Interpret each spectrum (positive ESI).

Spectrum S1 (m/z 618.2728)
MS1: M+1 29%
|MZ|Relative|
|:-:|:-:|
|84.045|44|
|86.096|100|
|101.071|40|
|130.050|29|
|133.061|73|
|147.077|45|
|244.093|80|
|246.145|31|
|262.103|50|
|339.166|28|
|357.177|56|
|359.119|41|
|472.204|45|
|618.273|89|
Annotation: Likely formula C24H39N7O12 ([M+H]+, ion C24H40N7O12+). Class: Polypeptides. Eluted at 3.2 min. CE 32.
Peak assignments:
84.045: C4H6NO+
86.096: C5H12N+
101.071: C4H9N2O+
130.050: C5H8NO3+
133.061: C4H9N2O3+
147.077: C5H11N2O3+
244.093: C9H14N3O5+
246.145: C10H20N3O4+
262.103: C9H16N3O6+
472.204: C19H30N5O9+
618.273: C24H40N7O12+ precursor

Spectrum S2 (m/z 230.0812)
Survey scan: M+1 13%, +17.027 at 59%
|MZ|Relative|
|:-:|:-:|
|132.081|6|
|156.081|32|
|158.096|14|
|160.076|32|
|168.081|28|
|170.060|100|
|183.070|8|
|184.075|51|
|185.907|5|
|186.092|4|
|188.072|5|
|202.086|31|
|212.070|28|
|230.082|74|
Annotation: Level 4: C13H12NO3+. Eluted at 3.2 min. CE 32.
Peak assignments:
132.081: C9H10N+ (loss of C4H2O3)
156.081: C11H10N+ (loss of C2H2O3)
158.096: C11H12N+ (loss of C2O3)
160.076: C10H10NO+ (loss of C3H2O2)
168.081: C12H10N+ (loss of CH2O3)
170.060: C11H8NO+ (loss of C2H4O2)
184.075: C12H10NO+ (loss of CH2O2)
186.092: C12H12NO+ (loss of CO2)
188.072: C11H10NO2+ (loss of C2H2O)
202.086: C12H12NO2+ (loss of CO)
212.070: C13H10NO2+ (loss of H2O)
230.082: C13H12NO3+ precursor

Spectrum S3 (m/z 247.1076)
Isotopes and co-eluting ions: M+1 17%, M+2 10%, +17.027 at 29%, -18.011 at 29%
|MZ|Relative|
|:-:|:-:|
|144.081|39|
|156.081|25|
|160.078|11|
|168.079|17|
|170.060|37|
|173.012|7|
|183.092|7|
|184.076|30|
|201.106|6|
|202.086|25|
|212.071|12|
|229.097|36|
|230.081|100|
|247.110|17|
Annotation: Formula only (level 4): ion C13H15N2O3+; adduct uncertain. Eluted at 3.2 min. CE 32.
Peak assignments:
144.081: C10H10N+
156.081: C11H10N+ (loss of C2H5NO3)
168.079: C9H12O3+•
170.060: C11H8NO+ (loss of C2H7NO2)
183.092: C12H11N2+ (loss of CH2O2 + H2O)
184.076: C12H10NO+ (loss of CH5NO2)
202.086: C12H12NO2+ (loss of CH3NO)
212.071: C13H10NO2+ (loss of H2O + NH3)
229.097: C13H13N2O2+ (loss of H2O)
230.081: C13H12NO3+ (loss of NH3)
247.110: C13H15N2O3+ precursor

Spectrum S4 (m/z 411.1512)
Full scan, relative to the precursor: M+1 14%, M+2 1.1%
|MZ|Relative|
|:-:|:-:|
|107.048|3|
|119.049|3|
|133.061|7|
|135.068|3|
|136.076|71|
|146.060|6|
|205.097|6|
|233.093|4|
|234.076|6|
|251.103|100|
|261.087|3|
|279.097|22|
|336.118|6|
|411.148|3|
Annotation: Likely formula C17H22N4O8 ([M+H]+, ion C17H23N4O8+). Class: Polypeptides. Eluted at 3.2 min. CE 32.
Ranked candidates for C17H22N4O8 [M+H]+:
NC(CC(=O)O)C(=O)NC(Cc1ccc(O)cc1)C(=O)NCC(=O)NCC(=O)O (in silico): 0.21
none of these: 0.79
Peak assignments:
133.061: C4H9N2O3+
136.076: C8H10NO+
146.060: C9H8NO+
205.097: C11H13N2O2+
234.076: C12H12NO4+
251.103: C12H15N2O4+
279.097: C13H15N2O5+
336.118: C15H18N3O6+ (loss of C2H5NO2)
411.148: C17H23N4O8+ precursor

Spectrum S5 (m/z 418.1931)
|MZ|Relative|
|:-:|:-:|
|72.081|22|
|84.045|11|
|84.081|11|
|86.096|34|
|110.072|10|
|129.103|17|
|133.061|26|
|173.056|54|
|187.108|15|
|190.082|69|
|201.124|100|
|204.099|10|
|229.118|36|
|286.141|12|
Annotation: Likely formula C16H27N5O8 ([M+H]+, ion C16H28N5O8+). Class: Polypeptides. Eluted at 3.3 min. CE 32.
Peak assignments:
72.081: C4H10N+
84.045: C4H6NO+
84.081: C5H10N+
86.096: C5H12N+
110.072: C5H8N3+
129.103: C6H13N2O+
133.061: C4H9N2O3+
173.056: C6H9N2O4+
187.108: C8H15N2O3+
190.082: C6H12N3O4+
201.124: C9H17N2O3+
204.099: C7H14N3O4+
286.141: C12H20N3O5+

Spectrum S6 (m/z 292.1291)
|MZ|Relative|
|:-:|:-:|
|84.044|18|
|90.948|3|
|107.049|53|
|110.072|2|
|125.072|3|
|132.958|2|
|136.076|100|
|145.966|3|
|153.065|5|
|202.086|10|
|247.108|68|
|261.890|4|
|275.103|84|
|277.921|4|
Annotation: Composition C14H18N3O4+; not identified further. Class: Carboxylic acids and derivatives. Eluted at 3.3 min. CE 32.
Ranked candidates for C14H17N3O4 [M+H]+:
NC(=O)CCC1NC(=O)C(Cc2ccc(O)cc2)NC1=O (in silico): 0.12
none of these: 0.88
Peak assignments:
84.044: C4H6NO+
107.049: C7H7O+
136.076: C8H10NO+
153.065: C7H9N2O2+
202.086: C12H12NO2+ (loss of C2H6N2O2)
247.108: C13H15N2O3+ (loss of CH3NO)
275.103: C14H15N2O4+ (loss of NH3)

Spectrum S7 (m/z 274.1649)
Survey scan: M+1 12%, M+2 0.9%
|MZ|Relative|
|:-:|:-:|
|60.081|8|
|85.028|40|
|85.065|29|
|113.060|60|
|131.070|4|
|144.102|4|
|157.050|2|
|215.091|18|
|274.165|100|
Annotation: [M+H]+ of CAR 6:1;O, C13H23NO5 (rule-based lipid annotation). The places of the oxygens and of any double bond are not determined. Eluted at 3.3 min. CE 32.
Peak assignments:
60.081: C3H10N+
85.028: C4H5O2+
85.065: C5H9O+
113.060: C6H9O2+
131.070: C6H11O3+
144.102: C7H14NO2+
215.091: C10H15O5+ (loss of C3H9N)
274.165: C13H24NO5+ precursor

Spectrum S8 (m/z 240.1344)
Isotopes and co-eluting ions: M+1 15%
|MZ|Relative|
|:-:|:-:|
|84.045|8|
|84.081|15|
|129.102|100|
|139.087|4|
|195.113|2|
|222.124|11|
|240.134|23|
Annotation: Composition C11H18N3O3+; not identified further. Class: Carboxylic acids and derivatives. Eluted at 3.3 min. CE 32.
Peak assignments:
84.045: C4H6NO+
84.081: C5H10N+
129.102: C6H13N2O+
222.124: C11H16N3O2+ (loss of H2O)
240.134: C11H18N3O3+ precursor

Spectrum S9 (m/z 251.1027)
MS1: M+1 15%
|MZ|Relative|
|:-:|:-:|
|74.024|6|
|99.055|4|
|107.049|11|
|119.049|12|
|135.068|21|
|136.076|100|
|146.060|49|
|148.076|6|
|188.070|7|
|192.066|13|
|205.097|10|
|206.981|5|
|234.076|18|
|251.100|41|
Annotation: Composition C12H15N2O4+; not identified further. Class: Carboxylic acids and derivatives. Eluted at 3.3 min. CE 32.
Peak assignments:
74.024: C2H4NO2+
99.055: C4H7N2O+
107.049: C7H7O+
119.049: C8H7O+
135.068: C8H9NO+•
136.076: C8H10NO+
146.060: C9H8NO+
148.076: C9H10NO+
188.070: C11H10NO2+ (loss of CH5NO2)
192.066: C10H10NO3+ (loss of C2H5NO)
205.097: C11H13N2O2+ (loss of CH2O2)
234.076: C12H12NO4+ (loss of NH3)
251.100: C12H15N2O4+ precursor

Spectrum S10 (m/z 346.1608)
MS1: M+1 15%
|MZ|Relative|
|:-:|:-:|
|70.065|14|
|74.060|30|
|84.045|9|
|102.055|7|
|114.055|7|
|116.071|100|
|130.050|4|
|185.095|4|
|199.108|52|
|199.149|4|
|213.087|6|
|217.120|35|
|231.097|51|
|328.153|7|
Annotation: Likely formula C14H23N3O7 ([M+H]+, ion C14H24N3O7+). Class: Carboxylic acids and derivatives. Eluted at 3.3 min. CE 32.
Peak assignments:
70.065: C4H8N+
74.060: C3H8NO+
84.045: C4H6NO+
102.055: C4H8NO2+
114.055: C5H8NO2+
116.071: C5H10NO2+
199.108: C9H15N2O3+
213.087: C9H13N2O4+
231.097: C9H15N2O5+

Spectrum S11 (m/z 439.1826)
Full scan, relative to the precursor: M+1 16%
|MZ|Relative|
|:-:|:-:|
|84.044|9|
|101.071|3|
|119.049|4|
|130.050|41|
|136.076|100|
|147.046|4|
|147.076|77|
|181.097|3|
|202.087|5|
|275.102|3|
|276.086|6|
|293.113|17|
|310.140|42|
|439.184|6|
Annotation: Likely formula C19H26N4O8 ([M+H]+, ion C19H27N4O8+). Class: Carboxylic acids and derivatives. Eluted at 3.3 min. CE 32.
Ranked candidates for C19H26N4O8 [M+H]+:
NC(=O)CCC(NC(=O)C(Cc1ccc(O)cc1)NC(=O)CCC(N)C(=O)O)C(=O)O (in silico): 0.22
none of these: 0.78
Peak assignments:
84.044: C4H6NO+
119.049: C8H7O+
130.050: C5H8NO3+
136.076: C8H10NO+
147.076: C5H11N2O3+
202.087: C12H12NO2+
276.086: C14H14NO5+
293.113: C14H17N2O5+
310.140: C14H20N3O5+
439.184: C19H27N4O8+ precursor

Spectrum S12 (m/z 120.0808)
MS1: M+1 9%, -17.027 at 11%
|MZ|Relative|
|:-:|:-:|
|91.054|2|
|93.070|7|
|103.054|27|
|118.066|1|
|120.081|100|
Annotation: Composition C8H10N+; not identified further. Possibly formed in the source. Eluted at 3.3 min. CE 32.
Peak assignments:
91.054: C7H7+ (loss of CH3N)
93.070: C7H9+ (loss of HCN)
103.054: C8H7+ (loss of NH3)
120.081: C8H10N+ precursor

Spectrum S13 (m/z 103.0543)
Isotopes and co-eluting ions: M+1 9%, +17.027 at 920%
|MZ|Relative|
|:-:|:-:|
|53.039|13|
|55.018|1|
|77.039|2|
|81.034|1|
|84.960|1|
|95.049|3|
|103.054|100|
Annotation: Composition C8H7+; not identified further. Possibly formed in the source. Eluted at 3.4 min. CE 32.
Peak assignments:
53.039: C4H5+ (loss of C4H2)
77.039: C6H5+ (loss of C2H2)
103.054: C8H7+ precursor

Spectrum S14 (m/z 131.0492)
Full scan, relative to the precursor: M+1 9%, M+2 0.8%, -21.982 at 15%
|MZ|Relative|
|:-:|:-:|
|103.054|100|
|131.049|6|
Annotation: Composition C9H7O+; not identified further. Eluted at 3.4 min. CE 32.
Ranked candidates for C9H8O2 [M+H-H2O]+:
Cinnamic acid, O=C(O)C=Cc1ccccc1: 0.30
none of these: 0.70
Peak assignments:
103.054: C8H7+ (loss of CO)
131.049: C9H7O+ precursor

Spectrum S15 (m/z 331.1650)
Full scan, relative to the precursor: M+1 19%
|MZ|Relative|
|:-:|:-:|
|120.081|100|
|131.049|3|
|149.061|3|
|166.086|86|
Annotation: Composition C18H23N2O4+; not identified further. Class: Carboxylic acids and derivatives. Eluted at 3.4 min. CE 32.
Peak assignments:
120.081: C8H10N+
166.086: C9H12NO2+

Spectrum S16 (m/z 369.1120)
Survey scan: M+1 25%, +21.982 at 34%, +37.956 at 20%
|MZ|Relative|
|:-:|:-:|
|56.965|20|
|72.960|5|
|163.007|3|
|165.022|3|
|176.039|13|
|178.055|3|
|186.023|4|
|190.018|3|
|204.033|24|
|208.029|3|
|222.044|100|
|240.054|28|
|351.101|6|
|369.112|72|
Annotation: Not annotated. Eluted at 3.4 min. CE 32.

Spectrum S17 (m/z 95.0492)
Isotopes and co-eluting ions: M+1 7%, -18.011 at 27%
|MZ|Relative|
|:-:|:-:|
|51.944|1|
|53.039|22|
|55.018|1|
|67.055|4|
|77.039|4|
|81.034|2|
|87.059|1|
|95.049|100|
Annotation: Composition C6H7O+; not identified further. Eluted at 3.4 min. CE 32.
Peak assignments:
53.039: C4H5+ (loss of C2H2O)
55.018: C3H3O+ (loss of C3H4)
67.055: C5H7+ (loss of CO)
77.039: C6H5+ (loss of H2O)
81.034: C5H5O+ (loss of CH2)
95.049: C6H7O+ precursor

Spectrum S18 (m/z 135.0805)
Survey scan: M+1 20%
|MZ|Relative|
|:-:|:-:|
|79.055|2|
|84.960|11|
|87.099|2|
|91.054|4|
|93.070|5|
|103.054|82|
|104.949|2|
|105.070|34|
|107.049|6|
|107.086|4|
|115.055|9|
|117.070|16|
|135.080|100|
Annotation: Composition C9H11O+; not identified further. Eluted at 3.4 min. CE 32.
Peak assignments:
91.054: C7H7+ (loss of C2H4O)
93.070: C7H9+ (loss of C2H2O)
103.054: C8H7+ (loss of CH4O)
105.070: C8H9+ (loss of CH2O)
107.049: C7H7O+ (loss of C2H4)
107.086: C8H11+ (loss of CO)
117.070: C9H9+ (loss of H2O)
135.080: C9H11O+ precursor

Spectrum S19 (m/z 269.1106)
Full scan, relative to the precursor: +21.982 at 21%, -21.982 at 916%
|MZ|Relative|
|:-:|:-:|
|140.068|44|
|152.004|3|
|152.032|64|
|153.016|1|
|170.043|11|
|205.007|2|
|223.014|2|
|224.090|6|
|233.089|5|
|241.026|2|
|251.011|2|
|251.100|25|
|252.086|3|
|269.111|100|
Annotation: Likely formula C10H18N2O5 ([M+Na]+, ion C10H18N2NaO5+). Class: Carboxylic acids and derivatives. Eluted at 3.4 min. CE 32.
Ranked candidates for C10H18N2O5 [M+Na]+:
gamma-glutamylvaline, CC(C)C(NC(=O)CCC(N)C(=O)O)C(=O)O: 0.09
CC(C)C(N)C(=O)OC(=O)CCC(N)C(=O)O: 0.07
none of these: 0.84
Peak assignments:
140.068: C5H11NNaO2+
152.032: C5H7NNaO3+
170.043: C5H9NNaO4+ (loss of C5H9NO)
224.090: C9H15NNaO4+ (loss of CH3NO)
251.100: C10H16N2NaO4+ (loss of H2O)
269.111: C10H18N2NaO5+ precursor

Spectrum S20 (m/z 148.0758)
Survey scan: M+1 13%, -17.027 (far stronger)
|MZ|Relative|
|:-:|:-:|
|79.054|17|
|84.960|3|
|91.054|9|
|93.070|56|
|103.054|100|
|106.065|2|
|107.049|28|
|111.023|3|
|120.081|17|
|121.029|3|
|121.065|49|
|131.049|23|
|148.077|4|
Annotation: Composition C9H10NO+; not identified further. Eluted at 3.4 min. CE 32.
Peak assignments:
79.054: C6H7+ (loss of C3H3NO)
91.054: C7H7+ (loss of C2H3NO)
93.070: C7H9+ (loss of C2HNO)
103.054: C8H7+ (loss of CH3NO)
107.049: C7H7O+ (loss of C2H3N)
120.081: C8H10N+ (loss of CO)
121.065: C8H9O+ (loss of HCN)
131.049: C9H7O+ (loss of NH3)
148.077: C9H10NO+ precursor

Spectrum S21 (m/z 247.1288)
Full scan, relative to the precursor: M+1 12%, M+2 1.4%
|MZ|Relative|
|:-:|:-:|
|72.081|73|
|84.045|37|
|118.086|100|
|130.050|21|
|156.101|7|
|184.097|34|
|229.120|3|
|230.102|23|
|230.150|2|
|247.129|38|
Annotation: Composition C10H19N2O5+; not identified further. Class: Carboxylic acids and derivatives. Eluted at 3.4 min. CE 32.
Peak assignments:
72.081: C4H10N+
84.045: C4H6NO+
118.086: C5H12NO2+
130.050: C5H8NO3+
156.101: C8H14NO2+ (loss of C2H5NO3)
184.097: C9H14NO3+ (loss of CH5NO2)
230.102: C10H16NO5+ (loss of NH3)
247.129: C10H19N2O5+ precursor

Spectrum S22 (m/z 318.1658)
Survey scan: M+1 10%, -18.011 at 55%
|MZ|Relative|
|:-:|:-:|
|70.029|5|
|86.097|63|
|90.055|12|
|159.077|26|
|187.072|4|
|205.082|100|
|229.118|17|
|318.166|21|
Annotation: Likely formula C13H23N3O6 ([M+H]+, ion C13H24N3O6+). Class: Carboxylic acids and derivatives. Eluted at 3.4 min. CE 32.
Ranked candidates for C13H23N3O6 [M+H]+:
Leu-Asp-Ala, CC(C)CC(N)C(=O)NC(CC(=O)O)C(=O)NC(C)C(=O)O: 0.07
Ile-Asp-Ala, CCC(C)C(N)C(=O)NC(CC(=O)O)C(=O)NC(C)C(=O)O: 0.07
none of these: 0.86
Peak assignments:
70.029: C3H4NO+
86.097: C5H12N+
90.055: C3H8NO2+
159.077: C6H11N2O3+
205.082: C7H13N2O5+
229.118: C10H17N2O4+ (loss of C3H7NO2)
318.166: C13H24N3O6+ precursor

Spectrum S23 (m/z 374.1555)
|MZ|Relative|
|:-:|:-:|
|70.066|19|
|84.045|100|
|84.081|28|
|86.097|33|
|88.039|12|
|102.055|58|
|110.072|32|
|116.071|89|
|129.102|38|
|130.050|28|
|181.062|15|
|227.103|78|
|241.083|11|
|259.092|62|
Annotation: Likely formula C15H23N3O8 ([M+H]+, ion C15H24N3O8+). Class: Carboxylic acids and derivatives. Eluted at 3.4 min. CE 32.
Peak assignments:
70.066: C4H8N+
84.045: C4H6NO+
84.081: C5H10N+
86.097: C5H12N+
88.039: C3H6NO2+
102.055: C4H8NO2+
110.072: C5H8N3+
116.071: C5H10NO2+
129.102: C6H13N2O+
130.050: C5H8NO3+
227.103: C10H15N2O4+
259.092: C10H15N2O6+

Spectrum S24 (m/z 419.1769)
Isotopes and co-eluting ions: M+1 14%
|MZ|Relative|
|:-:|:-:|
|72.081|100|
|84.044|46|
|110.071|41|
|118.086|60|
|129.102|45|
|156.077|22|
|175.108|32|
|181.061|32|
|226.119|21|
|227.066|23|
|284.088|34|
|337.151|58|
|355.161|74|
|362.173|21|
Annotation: Likely formula C16H26N4O9 ([M+H]+, ion C16H27N4O9+). Class: Polypeptides. Eluted at 3.4 min. CE 32.
Ranked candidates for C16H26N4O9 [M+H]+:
CC(C)C(NC(=O)CNC(=O)C(CC(=O)O)NC(=O)C(N)CCC(=O)O)C(=O)O (in silico): 0.18
none of these: 0.82
Peak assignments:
72.081: C4H10N+
84.044: C4H6NO+
110.071: C5H8N3+
118.086: C5H12NO2+
129.102: C6H13N2O+
156.077: C6H10N3O2+
175.108: C7H15N2O3+
181.061: C8H9N2O3+
226.119: C10H16N3O3+
227.066: C9H11N2O5+
284.088: C11H14N3O6+
355.161: C15H23N4O6+ (loss of CH2O2 + H2O)

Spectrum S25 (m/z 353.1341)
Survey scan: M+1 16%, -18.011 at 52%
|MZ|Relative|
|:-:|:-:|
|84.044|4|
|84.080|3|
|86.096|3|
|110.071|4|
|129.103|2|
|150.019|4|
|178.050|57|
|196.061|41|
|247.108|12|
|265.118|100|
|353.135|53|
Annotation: Best ion formula, uncertain: C16H21N2O7+. Another ion of the same compound would help confirm this. Eluted at 3.4 min. CE 32.
Peak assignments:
84.044: C4H6NO+
150.019: C7H4NO3+
178.050: C9H8NO3+
196.061: C9H10NO4+
247.108: C13H15N2O3+
265.118: C13H17N2O4+ (loss of C3H4O3)
353.135: C16H21N2O7+ precursor

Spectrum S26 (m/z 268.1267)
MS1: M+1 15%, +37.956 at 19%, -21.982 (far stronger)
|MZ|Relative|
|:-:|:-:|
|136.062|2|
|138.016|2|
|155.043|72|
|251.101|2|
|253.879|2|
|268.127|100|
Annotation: Likely formula C10H19N3O4 ([M+Na]+, ion C10H19N3NaO4+). Class: Carboxylic acids and derivatives. Eluted at 3.5 min. CE 32.
Peak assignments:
155.043: C4H8N2NaO3+
268.127: C10H19N3NaO4+ precursor

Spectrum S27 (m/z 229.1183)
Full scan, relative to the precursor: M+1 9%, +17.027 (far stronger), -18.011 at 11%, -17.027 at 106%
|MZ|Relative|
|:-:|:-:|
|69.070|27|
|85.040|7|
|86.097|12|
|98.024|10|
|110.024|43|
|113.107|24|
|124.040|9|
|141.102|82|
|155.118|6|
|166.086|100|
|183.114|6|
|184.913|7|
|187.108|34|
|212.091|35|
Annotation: Composition C10H17N2O4+; not identified further. Class: Carboxylic acids and derivatives. Co-elutes with S22, which gives this ion as a fragment: possibly formed in the source. Eluted at 3.5 min. CE 32.
Peak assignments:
69.070: C5H9+
85.040: C3H5N2O+
86.097: C5H12N+
98.024: C4H4NO2+
110.024: C5H4NO2+
113.107: C6H13N2+
124.040: C6H6NO2+
141.102: C7H13N2O+ (loss of C3H4O3)
155.118: C8H15N2O+ (loss of C2H2O3)
166.086: C9H12NO2+ (loss of CH5NO2)
187.108: C8H15N2O3+ (loss of C2H2O)
212.091: C10H14NO4+ (loss of NH3)

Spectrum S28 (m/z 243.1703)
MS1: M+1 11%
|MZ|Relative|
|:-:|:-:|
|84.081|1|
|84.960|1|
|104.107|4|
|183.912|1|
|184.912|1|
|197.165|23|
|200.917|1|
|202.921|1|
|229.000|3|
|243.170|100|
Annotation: Composition C12H23N2O3+; not identified further. Class: Carboxylic acids and derivatives. Eluted at 3.5 min. CE 32.
Peak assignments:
104.107: C5H14NO+
197.165: C11H21N2O+ (loss of CH2O2)
243.170: C12H23N2O3+ precursor

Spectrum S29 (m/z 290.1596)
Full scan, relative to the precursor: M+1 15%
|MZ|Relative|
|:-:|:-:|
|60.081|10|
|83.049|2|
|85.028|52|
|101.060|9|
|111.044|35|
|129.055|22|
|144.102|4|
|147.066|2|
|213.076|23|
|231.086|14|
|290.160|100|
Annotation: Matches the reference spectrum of CAR 6:1;O2: C13H23NO6, ion [M+H]+. The places of the oxygens and of any double bond are not determined. Belongs to acylcarnitine. Eluted at 3.5 min. CE 32.
Peak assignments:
60.081: C3H10N+
83.049: C5H7O+
85.028: C4H5O2+
101.060: C5H9O2+
111.044: C6H7O2+
129.055: C6H9O3+
144.102: C7H14NO2+
213.076: C10H13O5+ (loss of C3H11NO)
231.086: C10H15O6+ (loss of C3H9N)
290.160: C13H24NO6+ precursor

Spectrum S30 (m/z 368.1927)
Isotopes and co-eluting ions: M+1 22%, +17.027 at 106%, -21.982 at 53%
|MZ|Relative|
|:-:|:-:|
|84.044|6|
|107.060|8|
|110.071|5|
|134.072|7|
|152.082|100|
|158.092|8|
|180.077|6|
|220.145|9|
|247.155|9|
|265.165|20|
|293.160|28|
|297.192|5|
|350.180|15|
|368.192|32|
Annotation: Likely formula C16H25N5O5 ([M+H]+, ion C16H26N5O5+). Eluted at 3.5 min. CE 32.
Peak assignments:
84.044: C4H6NO+
107.060: C6H7N2+
110.071: C5H8N3+
134.072: C7H8N3+
152.082: C7H10N3O+
158.092: C6H12N3O2+
180.077: C8H10N3O2+
220.145: C12H18N3O+
265.165: C13H21N4O2+
293.160: C14H21N4O3+ (loss of C2H5NO2)
297.192: C14H25N4O3+ (loss of C2HNO2)
368.192: C16H26N5O5+ precursor

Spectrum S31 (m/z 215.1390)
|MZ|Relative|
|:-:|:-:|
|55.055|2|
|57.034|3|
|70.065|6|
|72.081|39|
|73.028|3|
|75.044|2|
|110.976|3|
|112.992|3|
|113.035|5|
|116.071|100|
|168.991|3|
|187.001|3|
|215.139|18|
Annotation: Level 3: C10H18N2O3 | [M+H]+ | Valylproline or isomer | C(=O)(O)C1CCCN1C(=O)C(N)C(C)C. Compound class: Organic acids and derivatives > Carboxylic acids and derivatives. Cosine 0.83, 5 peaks. Eluted at 3.5 min. CE 32.
Peak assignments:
55.055: C4H7+
70.065: C4H8N+
72.081: C4H10N+
116.071: C5H10NO2+ (loss of C5H9NO)
215.139: C10H19N2O3+ precursor

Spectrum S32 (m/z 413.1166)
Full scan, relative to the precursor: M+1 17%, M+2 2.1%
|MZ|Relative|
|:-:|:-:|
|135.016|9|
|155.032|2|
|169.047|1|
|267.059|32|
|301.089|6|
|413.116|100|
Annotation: Likely formula C15H22N2O10 ([M+Na]+, ion C15H22N2NaO10+). Class: Pyrimidine nucleosides. Eluted at 3.5 min. CE 32.
Peak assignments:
135.016: C4H4N2NaO2+
155.032: C5H8NaO4+
267.059: C9H12N2NaO6+
413.116: C15H22N2NaO10+ precursor

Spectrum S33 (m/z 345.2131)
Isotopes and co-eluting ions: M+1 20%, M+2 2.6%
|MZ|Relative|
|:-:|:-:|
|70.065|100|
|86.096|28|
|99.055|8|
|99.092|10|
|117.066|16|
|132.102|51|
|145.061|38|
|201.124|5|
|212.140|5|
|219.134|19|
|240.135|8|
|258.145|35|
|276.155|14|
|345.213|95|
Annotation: Likely formula C15H28N4O5 ([M+H]+, ion C15H29N4O5+). Eluted at 3.6 min. CE 32.
Peak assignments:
70.065: C4H8N+
86.096: C5H12N+
99.055: C4H7N2O+
99.092: C5H11N2+
117.066: C4H9N2O2+
132.102: C6H14NO2+
145.061: C5H9N2O3+
201.124: C9H17N2O3+
212.140: C10H18N3O2+
219.134: C9H19N2O4+
258.145: C11H20N3O4+ (loss of C4H9NO)
276.155: C11H22N3O5+ (loss of C4H7N)
345.213: C15H29N4O5+ precursor

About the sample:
Sample origin: Homo sapiens
MS platform: Thermo Q Exactive HF-X Orbitrap
Study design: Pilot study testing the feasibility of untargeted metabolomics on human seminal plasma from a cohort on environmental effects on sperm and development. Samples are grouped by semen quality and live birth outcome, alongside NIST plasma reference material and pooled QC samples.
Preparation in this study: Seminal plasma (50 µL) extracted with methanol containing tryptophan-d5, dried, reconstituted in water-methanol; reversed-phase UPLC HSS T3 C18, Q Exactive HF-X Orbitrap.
Birth outcome: Live birth
Clinical group: normal semen quality
Material: seminal plasma
Run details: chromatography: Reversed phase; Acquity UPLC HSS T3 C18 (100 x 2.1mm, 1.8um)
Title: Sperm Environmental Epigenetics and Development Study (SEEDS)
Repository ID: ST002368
